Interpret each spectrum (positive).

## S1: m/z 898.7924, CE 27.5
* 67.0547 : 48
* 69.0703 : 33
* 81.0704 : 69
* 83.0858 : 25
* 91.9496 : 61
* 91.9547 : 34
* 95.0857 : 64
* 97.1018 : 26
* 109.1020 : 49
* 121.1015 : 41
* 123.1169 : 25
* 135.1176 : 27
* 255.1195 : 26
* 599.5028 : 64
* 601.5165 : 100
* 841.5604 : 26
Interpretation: Ion C57H104NO6+, likely [M+NH4]+ of C57H100O6; structure open. Class: Glycerolipids. Elutes at 23.0 min.
Assigned peaks: 601.5165 C39H69O4+; 599.5028 C39H67O4+; 255.1195 C20H15+; 135.1176 C10H15+; 123.1169 C9H15+; 121.1015 C9H13+; 109.1020 C8H13+; 97.1018 C7H13+; 95.0857 C7H11+; 83.0858 C6H11+; 81.0704 C6H9+; 69.0703 C5H9+; 67.0547 C5H7+

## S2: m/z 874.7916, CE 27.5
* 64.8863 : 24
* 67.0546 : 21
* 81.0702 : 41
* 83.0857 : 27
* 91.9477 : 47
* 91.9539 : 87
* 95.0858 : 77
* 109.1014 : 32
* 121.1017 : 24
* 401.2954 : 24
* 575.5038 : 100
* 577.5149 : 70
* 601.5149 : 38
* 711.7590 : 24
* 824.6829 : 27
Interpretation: Ion formula C55H104NO6+; adduct and structure open. Elutes at 23.1 min.
Assigned peaks: 575.5038 C37H67O4+; 121.1017 C9H13+; 109.1014 C8H13+; 95.0858 C7H11+; 83.0857 C6H11+; 81.0702 C6H9+; 67.0546 C5H7+

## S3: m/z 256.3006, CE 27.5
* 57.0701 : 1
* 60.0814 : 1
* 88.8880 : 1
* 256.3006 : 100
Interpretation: Ion formula C17H38N+; adduct and structure open. Elutes at 23.2 min.
Assigned peaks: 256.3006 C17H38N+ (precursor); 60.0814 C3H10N+ (C14H28 lost); 57.0701 C4H9+ (C13H29N lost)

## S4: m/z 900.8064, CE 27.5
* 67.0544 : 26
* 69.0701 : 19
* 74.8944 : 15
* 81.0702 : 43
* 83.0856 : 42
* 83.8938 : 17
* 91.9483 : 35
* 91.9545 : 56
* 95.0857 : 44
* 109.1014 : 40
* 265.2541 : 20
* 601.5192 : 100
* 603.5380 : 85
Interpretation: Level 3: TG 54:4 | C57H102O6 | [M+NH4]+. Elutes at 23.4 min.
Assigned peaks: 603.5380 C39H71O4+; 601.5192 C39H69O4+; 265.2541 C18H33O+; 109.1014 C8H13+; 95.0857 C7H11+; 83.0856 C6H11+; 81.0702 C6H9+; 69.0701 C5H9+; 67.0544 C5H7+

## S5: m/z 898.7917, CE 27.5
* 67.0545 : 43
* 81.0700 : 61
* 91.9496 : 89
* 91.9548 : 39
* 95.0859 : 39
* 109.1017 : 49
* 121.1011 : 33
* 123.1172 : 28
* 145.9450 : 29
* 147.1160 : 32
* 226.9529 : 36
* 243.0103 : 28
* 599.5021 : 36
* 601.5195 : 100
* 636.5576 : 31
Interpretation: Ion formula C57H104NO6+; adduct and structure open. Class: Glycerolipids. Elutes at 23.4 min.
Assigned peaks: 636.5576 C39H74NO5+; 601.5195 C39H69O4+; 599.5021 C39H67O4+; 147.1160 C11H15+; 123.1172 C9H15+; 121.1011 C9H13+; 109.1017 C8H13+; 95.0859 C7H11+; 81.0700 C6H9+; 67.0545 C5H7+

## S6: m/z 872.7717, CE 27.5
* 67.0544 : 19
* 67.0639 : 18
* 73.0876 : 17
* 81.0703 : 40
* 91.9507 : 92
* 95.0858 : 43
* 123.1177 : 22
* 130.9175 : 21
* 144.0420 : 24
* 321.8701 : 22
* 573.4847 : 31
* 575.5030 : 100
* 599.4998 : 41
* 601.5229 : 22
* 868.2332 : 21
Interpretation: [M+NH4]+ of TG 52:4, C55H98O6 (rule-based lipid annotation). Sum composition; the individual chains are not resolved. Elutes at 24.1 min.
Assigned peaks: 601.5229 C39H69O4+; 575.5030 C37H67O4+; 123.1177 C9H15+; 95.0858 C7H11+; 81.0703 C6H9+; 67.0544 C5H7+

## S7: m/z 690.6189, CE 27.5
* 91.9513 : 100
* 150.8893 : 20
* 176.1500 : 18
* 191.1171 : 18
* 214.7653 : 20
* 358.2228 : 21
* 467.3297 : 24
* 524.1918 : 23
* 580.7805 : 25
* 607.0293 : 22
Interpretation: No annotation. Elutes at 25.4 min.

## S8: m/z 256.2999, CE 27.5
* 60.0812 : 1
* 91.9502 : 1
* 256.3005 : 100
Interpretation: Trimethyltetradecylammonium, CCCCCCCCCCCCCC[N+](C)(C)C or a close isomer (C17H38N, [M]+). Class: Organonitrogen compounds. Elutes at 27.3 min.
Possible structures for C17H38N [M]+ (probability): Trimethyltetradecylammonium, CCCCCCCCCCCCCC[N+](C)(C)C: 0.92; other: 0.08
Assigned peaks: 256.3005 C17H38N+ (precursor); 60.0812 C3H10N+ (C14H28 lost)

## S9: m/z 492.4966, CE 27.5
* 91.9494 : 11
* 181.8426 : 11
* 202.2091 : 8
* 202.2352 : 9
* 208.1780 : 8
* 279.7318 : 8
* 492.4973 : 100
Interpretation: No annotation. Elutes at 28.8 min.

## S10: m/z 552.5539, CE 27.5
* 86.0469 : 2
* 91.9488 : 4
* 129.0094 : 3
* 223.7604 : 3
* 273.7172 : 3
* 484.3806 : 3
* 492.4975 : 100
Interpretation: No annotation. Elutes at 29.3 min.

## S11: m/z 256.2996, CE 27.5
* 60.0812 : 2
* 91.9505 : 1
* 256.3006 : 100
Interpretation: Trimethyltetradecylammonium, CCCCCCCCCCCCCC[N+](C)(C)C or a close isomer (C17H38N, [M]+). Elutes at 30.3 min.
Possible structures for C17H38N [M]+ (probability): Trimethyltetradecylammonium, CCCCCCCCCCCCCC[N+](C)(C)C: 0.92; other: 0.08
Assigned peaks: 256.3006 C17H38N+ (precursor); 60.0812 C3H10N+ (C14H28 lost)

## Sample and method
Organism: Mus musculus
Acquired on: Thermo Q Exactive Orbitrap
Treatment: vehicle
Medium: high-fat diet
Material: blood plasma
Run details: diet: HFD; chromatography: Reversed phase; Thermo Acclaim C30 (150 x 2.1mm,3um); sample source: Plasma
Dataset: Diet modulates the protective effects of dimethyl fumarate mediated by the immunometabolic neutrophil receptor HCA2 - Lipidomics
